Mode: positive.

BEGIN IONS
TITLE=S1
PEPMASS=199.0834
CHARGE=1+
70.0655 358 C4H8N+
72.0811 108 C4H10N+
84.0446 226 C4H6NO+
84.0810 286 C5H10N+
86.0966 247
87.0443 92 C4H7O2+
110.0716 100 C5H8N3+ (loss of C2H3NO3)
112.0760 171 C6H10NO+ (loss of CHN3O2)
116.0709 95 C5H10NO2+ (loss of C2HN3O)
126.0554 379 C6H8NO2+ (loss of CH3N3O)
131.9747 99
136.0763 94
136.0875 107
138.1030 85
154.0979 612
156.0648 160 C5H8N4O2+•
156.0772 124 C6H10N3O2+ (loss of HNCO)
157.0724 375 C5H9N4O2+ (loss of C2H2O)
171.0880 479 C6H11N4O2+ (loss of CO)
175.1196 86
181.0725 999 C7H9N4O2+ (loss of H2O)
182.0931 626
END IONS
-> Likely formula C7H10N4O3 ([M+H]+, ion C7H11N4O3+). Observed at 0.3 min.
Candidates for C7H10N4O3 [M+H]+, with the chance of each: 5-Acetylamino-6-amino-3-methyluracil, CC(=O)Nc1c(N)[nH]c(=O)n(C)c1=O: 0.34; 6-Amino-5-formamido-1,3-dimethyluracil, Cn1c(N)c(NC=O)c(=O)n(C)c1=O: 0.05; other: 0.61

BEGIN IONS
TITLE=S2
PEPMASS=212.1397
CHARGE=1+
70.0655 159 C4H8N+
84.0810 62 C5H10N+
96.0446 28
98.0602 22
110.0716 21
116.0710 30
120.0811 54 C8H10N+ (loss of C2H8N2O2)
125.0714 69 C6H9N2O+ (loss of C4H9NO)
166.0867 32
167.1183 83 C9H15N2O+ (loss of CH3NO)
194.0821 22
195.0775 50
195.1135 999 C10H15N2O2+ (loss of NH3)
196.1170 129
212.1398 132 precursor
END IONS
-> Ion formula C10H18N3O2+; adduct and structure open. Observed at 0.3 min.

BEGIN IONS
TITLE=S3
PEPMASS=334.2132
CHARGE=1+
70.0655 113 C4H8N+
72.0811 69 C4H10N+
84.0810 39
86.0967 118 C5H12N+
114.0916 114 C6H12NO+
116.0711 38
120.0811 72 C8H10N+
129.1024 27
143.1183 53 C7H15N2O+
146.1179 26
147.0444 640 C9H7O2+
148.0479 76
171.1497 66 C9H19N2O+
188.1763 305 C9H22N3O+
189.1796 34
204.1025 999 C12H14NO2+
205.1059 145
263.1396 47 C14H19N2O3+ (loss of C4H9N)
289.2025 26
317.1864 351 C18H25N2O3+ (loss of NH3)
318.1904 70
334.2132 660 precursor
END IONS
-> Ion formula C18H28N3O3+; adduct and structure open. Observed at 2.3 min.

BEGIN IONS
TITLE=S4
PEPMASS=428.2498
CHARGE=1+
69.0339 282 C4H5O+
81.0338 58 C5H5O+
83.0493 172 C5H7O+
87.0442 599 C4H7O2+
89.0598 999 C4H9O2+
90.0632 63
99.0442 372 C5H7O2+
107.0704 68 C4H11O3+
111.0443 388 C6H7O2+
125.0601 83 C7H9O2+
131.0706 126 C6H11O3+
133.0864 440 C6H13O3+
151.0969 105 C6H15O4+
155.0706 245 C8H11O3+
173.0812 59 C8H13O4+
175.0968 81 C8H15O4+
195.1233 62 C8H19O5+
199.0969 76 C10H15O4+
261.1331 76
305.1598 73
411.2228 509 C18H35O10+ (loss of NH3)
412.2262 111
END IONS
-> Ion formula C18H38NO10+; adduct and structure open. Observed at 2.3 min.

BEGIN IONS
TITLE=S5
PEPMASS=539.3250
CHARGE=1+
84.0809 123 C5H10N+
98.0966 152 C6H12N+
112.1123 679 C7H14N+
129.1390 999 C7H17N2+
130.1425 73
147.0445 731 C9H7O2+
148.0478 64
151.0757 176 C9H11O2+
155.1183 189 C8H15N2O+
191.0708 970 C11H11O3+
192.0743 80
204.1025 263 C12H14NO2+
229.2028 76 C11H25N4O+
247.1444 233 C14H19N2O2+
248.1284 551 C14H18NO3+
249.1323 72
275.1755 129 C16H23N2O2+
319.2020 292 C18H27N2O3+
360.2288 98 C20H30N3O3+
375.2395 153 C20H31N4O3+
393.2872 92 C21H37N4O3+
539.3247 558 precursor
END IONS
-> Likely formula C30H42N4O5 ([M+H]+, ion C30H43N4O5+). Observed at 2.5 min.
Candidates for C30H42N4O5 [M+H]+, with the chance of each: COc1ccc(C=CC(=O)N2CCCCNCCCNC(c3ccc(O)cc3)CC(=O)NCCC2)cc1OC (in silico): 0.13; other: 0.87

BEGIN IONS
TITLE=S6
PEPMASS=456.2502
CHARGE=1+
70.0655 131 C4H8N+
72.0811 117 C4H10N+
84.0811 66 C5H10N+
86.0966 138 C5H12N+
91.8894 123
120.0813 51 C8H10N+
129.1027 48 C6H13N2O+
136.0761 125 C8H10NO+
147.0444 669 C9H7O2+
148.0481 60
165.0550 67 C9H9O3+
204.1025 999 C12H14NO2+
205.1057 140
215.1394 75 C10H19N2O3+
236.1286 155 C13H18NO3+
276.7931 43
282.7870 47
293.1867 102 C16H25N2O3+
310.2130 294 C16H28N3O3+
402.8296 44
439.2232 151 C25H31N2O5+ (loss of NH3)
456.2502 614 precursor
END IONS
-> Likely formula C25H33N3O5 ([M+H]+, ion C25H34N3O5+). Likely class: Cinnamic acids and derivatives. Observed at 2.6 min.
Candidates for C25H33N3O5 [M+H]+, with the chance of each: NCCCNCCCCN(C(=O)C=Cc1ccc(O)cc1)C(=O)CCc1ccc(O)c(O)c1: 0.11; O=C(C=Cc1ccc(O)cc1)NCCCNCCCCNC(=O)CCc1ccc(O)c(O)c1 (in silico): 0.06; other: 0.83

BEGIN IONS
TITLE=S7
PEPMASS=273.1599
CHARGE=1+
56.0340 21
62.9384 20
69.0132 20
84.0810 801 C5H10N+
85.0843 51
90.9768 38
109.1013 25
111.0448 21
118.8901 19
130.0867 284 C6H12NO2+
134.0967 26
144.0811 480 C10H10N+
145.0843 24
156.0810 32
208.9558 23
210.1282 929 C15H16N+ (loss of CH5NO2)
211.1315 199
227.1550 25
228.1385 154 C15H18NO+ (loss of CH3NO)
256.1336 46 C16H18NO2+ (loss of NH3)
273.1600 999 precursor
END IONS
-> Likely formula C16H20N2O2 ([M+H]+, ion C16H21N2O2+). Observed at 3.3 min.

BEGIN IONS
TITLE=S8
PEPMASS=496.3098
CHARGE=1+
70.0656 82 C4H8N+
91.8904 53
107.0856 110 C8H11+
109.1015 102 C8H13+
114.0919 75 C6H12NO+
126.1280 61 C8H16N+
141.9846 58
161.1326 188 C12H17+
206.9337 54
213.1644 63 C16H21+
213.9469 52
255.2109 79 C19H27+
273.2226 62 C19H29O+
353.1803 55
380.3322 114
395.4141 53
398.3423 999 C27H44NO+ (loss of H2O4S)
399.3443 226
416.3532 605 C27H46NO2+ (loss of SO3)
417.3572 158
451.2438 108
496.3092 647 precursor
END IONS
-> Likely formula C27H45NO5S ([M+H]+, ion C27H46NO5S+). Observed at 3.6 min.
Candidates for C27H45NO5S [M+H]+, with the chance of each: CC1CCC2(NC1)OC1CC3C4CCC5CC(OS(=O)(=O)O)CCC5(C)C4CCC3(C)C1C2C (in silico): 0.19; other: 0.81

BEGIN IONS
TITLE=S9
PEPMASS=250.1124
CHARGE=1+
69.0703 128 C5H9+
86.0966 30
120.0810 39
134.0465 23
166.0866 26
182.0500 999 C6H8N5S+ (loss of C5H8)
183.0539 68
194.0502 145 C7H8N5S+ (loss of C4H8)
250.1123 592 precursor
END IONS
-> Ion formula C11H16N5S+; adduct and structure open. Observed at 3.7 min.

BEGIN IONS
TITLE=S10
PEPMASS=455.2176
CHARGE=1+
180.1023 30
210.0919 35
224.1072 36
252.1027 54 C16H14NO2+
254.1182 44 C16H16NO2+
270.1127 231 C16H16NO3+
271.1165 34
298.1073 90 C17H16NO4+
330.1339 999 C18H20NO5+
331.1371 169
403.3214 33
END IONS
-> Ion formula C25H31N2O6+; adduct and structure open. Observed at 3.7 min.

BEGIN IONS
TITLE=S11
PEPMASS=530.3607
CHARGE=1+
55.9940 34
62.0007 36
78.0542 38
110.0716 609 C5H8N3+
118.0273 45
156.0771 999 C6H10N3O2+
157.0807 69
167.0079 40
199.1487 51 C15H19+
216.0455 48
259.1702 42 C17H23O2+
280.0985 42
311.0279 42
321.2574 61 C24H33+
494.3403 53 C30H44N3O3+ (loss of 2 H2O)
513.3521 79
530.3594 165 precursor
END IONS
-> Ion formula C30H48N3O5+; adduct and structure open. Likely class: Steroids and steroid derivatives. Observed at 3.8 min.

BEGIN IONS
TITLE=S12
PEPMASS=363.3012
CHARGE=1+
67.0547 105 C5H7+
69.0703 138 C5H9+
70.0655 209 C4H8N+
72.0811 999 C4H10N+
90.9768 280
91.8887 168
93.0701 140 C7H9+
95.0857 116 C7H11+
119.0861 105 C9H11+
123.0806 101 C8H11O+
131.0862 82 C10H11+
138.1281 94 C9H16N+
151.0756 117 C9H11O2+
158.9644 130
163.0752 93 C10H11O2+
220.0861 75
230.0222 79
292.2275 162 C18H30NO2+ (loss of C4H9N)
330.2793 375
346.2747 232 C22H36NO2+ (loss of NH3)
347.3053 388
363.3008 468 precursor
END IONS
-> Ion formula C22H39N2O2+; adduct and structure open. Observed at 4.1 min.

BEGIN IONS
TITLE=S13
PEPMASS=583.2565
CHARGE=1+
65.8978 61
91.8888 124
124.0764 52 C7H10NO+
146.1656 51 C7H20N3+
148.8566 61
152.8208 75
164.8653 54
164.9209 381
258.3092 65
269.1288 79 C16H17N2O2+
279.1132 62 C17H15N2O2+
297.1236 999 C17H17N2O3+
298.1268 190
306.8788 64
317.6843 61
341.9382 52
356.6587 65
392.2197 62
552.9175 64
558.7197 61
562.7076 67
583.2559 146 precursor
END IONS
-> Ion formula C33H35N4O6+; adduct and structure open. Observed at 4.2 min.

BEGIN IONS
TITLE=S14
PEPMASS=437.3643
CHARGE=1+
67.0547 186 C5H7+
81.0701 590 C6H9+
83.0859 181 C6H11+
93.0701 207 C7H9+
95.0858 340 C7H11+
107.0859 226 C8H11+
109.1016 377 C8H13+
119.0861 184 C9H11+
121.1017 282 C9H13+
123.1172 272 C9H15+
133.1017 227 C10H13+
135.1174 268 C10H15+
147.1171 230 C11H15+
149.1328 227 C11H17+
161.1327 349 C12H17+
175.1490 176 C13H19+
189.1645 214 C14H21+
201.1648 208 C15H21+
203.1797 185 C15H23+
215.1801 299 C16H23+
401.3421 999 C27H45O2+ (loss of 2 H2O)
402.3458 277
END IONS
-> Likely formula C27H48O4 ([M+H]+, ion C27H49O4+). Observed at 4.9 min.

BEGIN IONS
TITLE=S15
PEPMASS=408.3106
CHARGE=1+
81.0701 61 C6H9+
95.0856 62 C7H11+
107.0857 47 C8H11+
109.1014 49 C8H13+
121.1014 55 C9H13+
135.1172 77 C10H15+
147.1172 61 C11H15+
149.1328 60 C11H17+
161.1326 62 C12H17+
175.1485 59 C13H19+
195.1386 60 C12H19O2+
215.1797 94 C16H23+
221.1538 57 C14H21O2+
243.2110 50 C18H27+
247.1695 58
321.2579 62
337.2530 82 C24H33O+ (loss of H9NO3)
339.2686 132
355.2635 187 C24H35O2+ (loss of 2 H2O + NH3)
356.2670 55
357.2791 999
373.2739 70 C24H37O3+ (loss of H2O + NH3)
END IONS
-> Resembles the [M+NH4]+ spectrum of ChenoDeoxyCholic acid (CC(CCC(=O)O)C1CCC2C3C(O)CC4CC(O)CCC4(C)C3CCC12C, m/z 410.3265); the precursor differs by -H2. (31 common, 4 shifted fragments) Ion C24H42NO4+, neutral C24H38O4. Probably two fewer hydrogens (one more ring or double bond); the site is not known. The formula is firmer than the structure. Observed at 4.9 min.

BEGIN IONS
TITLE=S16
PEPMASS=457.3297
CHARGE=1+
91.8896 153
95.0628 55
95.0856 126 C7H11+
107.0857 54 C8H11+
109.1017 72 C8H13+
123.8596 66
135.1170 73 C10H15+
149.0804 62 C6H13O4+
165.0914 234 C10H13O2+
198.9155 66
205.1226 278 C13H17O2+
207.9090 69
228.1131 68 C13H17NaO2+•
257.9062 60
264.9702 61
268.2644 68
354.1134 68
457.3291 999 precursor
END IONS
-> Likely formula C27H46O4 ([M+Na]+, ion C27H46NaO4+). This ion alone may not settle the call. Observed at 5.1 min.

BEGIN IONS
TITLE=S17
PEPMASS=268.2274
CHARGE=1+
69.0702 27
81.0701 40 C6H9+
83.0858 33
90.9767 26
91.8895 24
95.0856 35
98.0601 23
110.0604 126 C6H8NO+
222.2219 106 C15H28N+ (loss of CH2O2)
250.2168 999 C16H28NO+ (loss of H2O)
251.2203 174
268.2273 68 precursor
END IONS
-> Ion formula C16H30NO2+; adduct and structure open. Observed at 5.1 min.

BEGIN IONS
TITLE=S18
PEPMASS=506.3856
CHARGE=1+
81.0700 85 C6H9+
86.0966 779 C5H12N+
107.0856 107 C8H11+
121.1014 102 C9H13+
132.1023 999 C6H14NO2+
135.1172 93 C10H15+
149.1328 93 C11H17+
159.1170 99 C12H15+
161.1325 104 C12H17+
163.1481 95 C12H19+
173.1324 77 C13H17+
177.1281 89 C12H17O+
211.1486 113 C16H19+
214.1445 118 C11H20NO3+
215.1796 137 C16H23+
225.1642 94 C17H21+
239.1795 77 C18H23+
321.2578 196
339.2683 296
438.2672 138
470.3630 420 C30H48NO3+ (loss of 2 H2O)
471.3670 91
END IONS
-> Likely formula C30H51NO5 ([M+H]+, ion C30H52NO5+). Likely class: Steroids and steroid derivatives. Observed at 5.1 min.
Candidates for C30H51NO5 [M+H]+, with the chance of each: leucinodeoxycholic acid, CC(C)CC(NC(=O)CCC(C)C1CCC2C3CCC4CC(O)CCC4(C)C3CC(O)C12C)C(=O)O: 0.49; Ile-DCA, CCC(C)C(NC(=O)CCC(C)C1CCC2C3CCC4CC(O)CCC4(C)C3CC(O)C12C)C(=O)O: 0.11; Leucine conjugated chenodeoxycholic acid, CC(C)CC(NC(=O)CCC(C)C1CCC2C3C(O)CC4CC(O)CCC4(C)C3CCC12C)C(=O)O: 0.03; other: 0.37

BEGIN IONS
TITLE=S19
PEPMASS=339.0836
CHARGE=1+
70.9953 35 C3H3S+
90.9767 24
100.0216 24 C4H6NS+
126.0376 32 C6H8NS+
158.0637 62 C7H12NOS+
160.0429 715 C6H10NO2S+
161.0468 48
180.0482 73 C9H10NOS+
186.0589 999 C8H12NO2S+
187.0627 73
188.0547 37
190.0326 669 C10H8NOS+
191.0358 73
192.0286 25
220.0462 33
339.0835 625 precursor
END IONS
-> C15H18N2O3S2, [M+H]+: Pyochelin Methyl Ester or an isomer (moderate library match). COC(=O)C1CSC(C2CSC(c3ccccc3O)=N2)N1C. Observed at 5.1 min.

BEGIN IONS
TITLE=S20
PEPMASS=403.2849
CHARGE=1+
55.9286 66
80.9482 179
85.0287 109 C4H5O2+
89.9991 66
90.9768 105
96.9135 61
97.0917 63
119.0861 75 C9H11+
151.0757 999 C9H11O2+
174.9708 66
177.0915 473 C11H13O2+
191.1069 728 C12H15O2+
192.1113 86
205.1233 415 C13H17O2+
283.2640 129 C18H35O2+
297.1024 77
301.7397 72
348.7187 76
END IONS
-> Ion formula C25H39O4+; adduct and structure open. Observed at 5.3 min.

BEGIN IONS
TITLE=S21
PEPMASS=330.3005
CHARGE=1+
57.0704 84 C4H9+
60.0449 631 C2H6NO+
67.0548 153 C5H7+
69.0703 75 C5H9+
70.0656 73 C4H8N+
76.0396 435 C2H6NO2+
80.9483 81
81.0702 239 C6H9+
83.0858 170 C6H11+
90.9768 92
91.8890 90
95.0857 328 C7H11+
97.1014 190 C7H13+
109.1017 185 C8H13+
121.1017 64 C9H13+
149.0599 69
252.2684 451 C17H34N+ (loss of C2H6O3)
270.2790 294 C17H36NO+ (loss of C2H4O2)
271.2835 70
294.2799 156 C19H36NO+ (loss of 2 H2O)
312.2899 999 C19H38NO2+ (loss of H2O)
313.2927 261
END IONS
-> Likely formula C19H39NO3 ([M+H]+, ion C19H40NO3+). Observed at 5.6 min.

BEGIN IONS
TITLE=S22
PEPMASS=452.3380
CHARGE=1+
81.0701 63 C6H9+
83.0857 46 C6H11+
95.0857 83 C7H11+
105.0702 64 C8H9+
107.0859 56 C8H11+
109.1014 48 C8H13+
133.1017 45 C10H13+
135.1172 104 C10H15+
137.0603 48 C8H9O2+
149.1329 43 C11H17+
175.1483 61 C13H19+
177.0914 96 C11H13O2+
191.1072 51 C12H15O2+
195.1387 48 C12H19O2+
215.1795 77 C16H23+
221.1539 59 C14H21O2+
229.1954 48 C17H25+
247.1695 61 C16H23O2+
321.2585 53 C24H33+
339.2694 97 C24H35O+
357.2792 999 C24H37O2+ (loss of C2H9NO3)
358.2824 282
END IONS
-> Ion formula C26H46NO5+; adduct and structure open. Likely class: Steroids and steroid derivatives. Observed at 5.7 min.

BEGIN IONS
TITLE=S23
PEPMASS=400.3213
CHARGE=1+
81.0701 510 C6H9+
83.0858 151 C6H11+
93.0699 132 C7H9+
95.0857 646 C7H11+
107.0858 207 C8H11+
109.1015 340 C8H13+
121.1015 360 C9H13+
123.1172 222 C9H15+
135.1173 616 C10H15+
137.1331 136 C10H17+
149.1328 569 C11H17+
151.1121 131 C10H15O+
163.1484 328 C12H19+
177.1644 201 C13H21+
181.1227 128 C11H17O2+
189.1641 132 C14H21+
195.1386 234 C12H19O2+
249.1853 185 C16H25O2+
323.2740 399 C24H35+ (loss of C2H7NO2)
341.2845 347 C24H37O+ (loss of C2H5NO)
359.2949 999 C24H39O2+ (loss of C2H3N)
360.2982 243
END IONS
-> Ion formula C26H42NO2+; adduct and structure open. Likely class: Steroids and steroid derivatives. Observed at 5.7 min.

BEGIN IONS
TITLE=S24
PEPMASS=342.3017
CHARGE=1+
57.0704 36 C4H9+
60.0449 37 C2H6NO+
76.0396 70
81.0702 62 C6H9+
82.0655 40 C5H8N+
83.0858 44 C6H11+
93.0701 42 C7H9+
95.0856 76 C7H11+
105.0337 63
109.1015 58 C8H13+
121.1016 45 C9H13+
123.1172 38 C9H15+
135.1173 37 C10H15+
163.0757 94
202.0847 80
247.2422 39 C18H31+ (loss of C2H9NO3)
252.2688 127 C17H34N+ (loss of C3H6O3)
264.2689 999 C18H34N+ (loss of C2H6O3)
265.2724 242
294.2795 54 C19H36NO+ (loss of CH4O2)
306.2791 87 C20H36NO+ (loss of 2 H2O)
324.2910 38 C20H38NO2+ (loss of H2O)
END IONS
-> Tentative: Cer 18:1;O2/2:0 (C20H39NO3, [M+H]+). Observed at 5.8 min.

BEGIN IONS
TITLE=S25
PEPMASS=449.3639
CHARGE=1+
81.0701 33
83.0857 32
89.0599 26
95.0856 75 C7H11+
109.1015 60 C8H13+
111.1170 29
119.0859 27
123.0807 31
131.8836 26
151.0757 999 C9H11O2+
152.0791 64
161.9083 29
165.0914 50 C10H13O2+
177.0916 70 C11H13O2+
186.9134 34
191.1073 424 C12H15O2+
192.1105 83
205.1227 159 C13H17O2+
294.0667 29
397.3099 41 C27H41O2+ (loss of CH8O2)
430.3422 27
431.3516 33
END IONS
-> Likely formula C28H48O4 ([M+H]+, ion C28H49O4+). Observed at 5.9 min.

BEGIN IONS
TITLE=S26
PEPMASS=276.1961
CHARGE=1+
57.0704 38
83.0857 132 C6H11+
120.0447 999 C7H6NO+
121.0481 59
138.0554 512 C7H8NO2+
139.0589 46
END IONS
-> Ion formula C17H26NO2+; adduct and structure open. Observed at 6.6 min.

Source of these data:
Species: Homo sapiens
Mass spectrometer: Q Exactive
Preparation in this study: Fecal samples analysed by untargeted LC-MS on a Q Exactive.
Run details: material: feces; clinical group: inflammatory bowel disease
Project: IBD Stool Samples Metabolomics
Keywords: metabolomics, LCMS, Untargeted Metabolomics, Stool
